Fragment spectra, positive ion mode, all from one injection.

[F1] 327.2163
309.206 / 17 <C18H29O4+ (loss of H2O)>, 292.198 / 25, 291.195 / 100 <C18H27O3+ (loss of 2 H2O)>, 274.188 / 17, 273.185 / 69 <C18H25O2+ (loss of 3 H2O)>, 263.200 / 42, 255.174 / 21 <C18H23O+ (loss of H8O4)>, 245.190 / 17 <C17H25O+ (loss of CH6O4)>, 135.117 / 30 <C10H15+>, 133.101 / 16, 131.086 / 15 <C10H11+>, 121.101 / 45, 109.101 / 16 <C8H13+>, 107.086 / 21 <C8H11+>, 105.070 / 15 <C8H9+>, 95.086 / 28 <C7H11+>, 93.070 / 24 <C7H9+>, 81.070 / 25 <C6H9+>
Assignment: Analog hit: FA 18:2;O3 | [M+H-H2O]+ | delta +15.9949 | +O. 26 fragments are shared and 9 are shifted. That gives C18H31O5+. The link is tentative. Observed at 268 s.

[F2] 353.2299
353.231 / 100 <C20H33O5+ precursor>, 336.222 / 12, 335.264 / 12, 277.216 / 23 <C18H29O2+ (loss of C2H4O3)>, 147.117 / 12 <C11H15+>, 135.117 / 13 <C10H15+>, 133.101 / 13, 125.096 / 18, 121.101 / 17, 119.086 / 11 <C9H11+>, 109.101 / 17 <C8H13+>, 107.086 / 19 <C8H11+>, 99.081 / 11 <C6H11O+>, 95.086 / 26 <C7H11+>, 93.070 / 21 <C7H9+>, 83.086 / 11 <C6H11+>, 81.070 / 26 <C6H9+>, 79.055 / 14 <C6H7+>
Assignment: Composition C20H33O5+; not identified further. Observed at 268 s.

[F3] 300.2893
300.289 / 100 <C18H38NO2+ precursor>, 189.112 / 15, 173.117 / 26, 172.133 / 23 <C9H18NO2+>, 154.122 / 57 <C9H16NO+>, 135.117 / 12 <C10H15+>, 128.107 / 17, 125.096 / 21, 121.101 / 14, 111.081 / 13 <C7H11O+>, 109.101 / 39 <C8H13+>, 107.086 / 14 <C8H11+>, 105.070 / 52 <C8H9+>, 97.102 / 22 <C7H13+>, 95.086 / 25 <C7H11+>, 93.070 / 12 <C7H9+>, 83.086 / 28 <C6H11+>, 81.070 / 23 <C6H9+>
Assignment: Composition C18H38NO2+; not identified further. Observed at 268 s.

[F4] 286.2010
268.190 / 20 <C15H26NO3+ (loss of H2O)>, 251.201 / 13, 250.180 / 12 <C15H24NO2+ (loss of 2 H2O)>, 240.195 / 12 <C14H26NO2+ (loss of CH2O2)>, 190.115 / 13, 189.112 / 100 <C9H17O4+ (loss of C6H11N)>, 171.101 / 20 <C9H15O3+>, 170.117 / 25 <C9H16NO2+>, 135.080 / 9 <C9H11O+>, 125.096 / 48, 109.101 / 21 <C8H13+>, 107.086 / 15 <C8H11+>, 99.081 / 12 <C6H11O+>, 97.102 / 32 <C7H13+>, 95.086 / 14 <C7H11+>, 88.113 / 28 <C5H14N+>, 83.086 / 10 <C6H11+>, 81.070 / 21 <C6H9+>
Assignment: Composition C15H28NO4+; not identified further. Observed at 269 s.

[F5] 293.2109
293.211 / 98 <C18H29O3+ precursor>, 275.200 / 71 <C18H27O2+ (loss of H2O)>, 223.133 / 43 <C13H19O3+ (loss of C5H10)>, 177.127 / 77 <C12H17O+>, 163.112 / 39 <C11H15O+>, 161.096 / 26 <C11H13O+>, 159.117 / 22 <C12H15+>, 151.112 / 100 <C10H15O+>, 149.096 / 44 <C10H13O+>, 133.101 / 25, 119.086 / 22 <C9H11+>, 107.086 / 29 <C8H11+>, 99.081 / 40 <C6H11O+>, 95.086 / 31 <C7H11+>, 95.050 / 90 <C6H7O+>, 93.070 / 31 <C7H9+>, 81.070 / 32 <C6H9+>, 79.055 / 22 <C6H7+>
Assignment: Composition C18H29O3+; not identified further. Observed at 270 s.

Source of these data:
Species named by the depositors: Homo sapiens
Instrument: Q Exactive
Preparation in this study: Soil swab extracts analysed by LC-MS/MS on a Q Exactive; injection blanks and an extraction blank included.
Treatment: corpse decomposition
Material: soil beneath corpse left hip
Setting: pine forest
Time: 14 days since placement
Health: post rupture
Data set: Soil from Forensics Body Decomposition Project
Keywords: Corpse, Swab, Decomposition
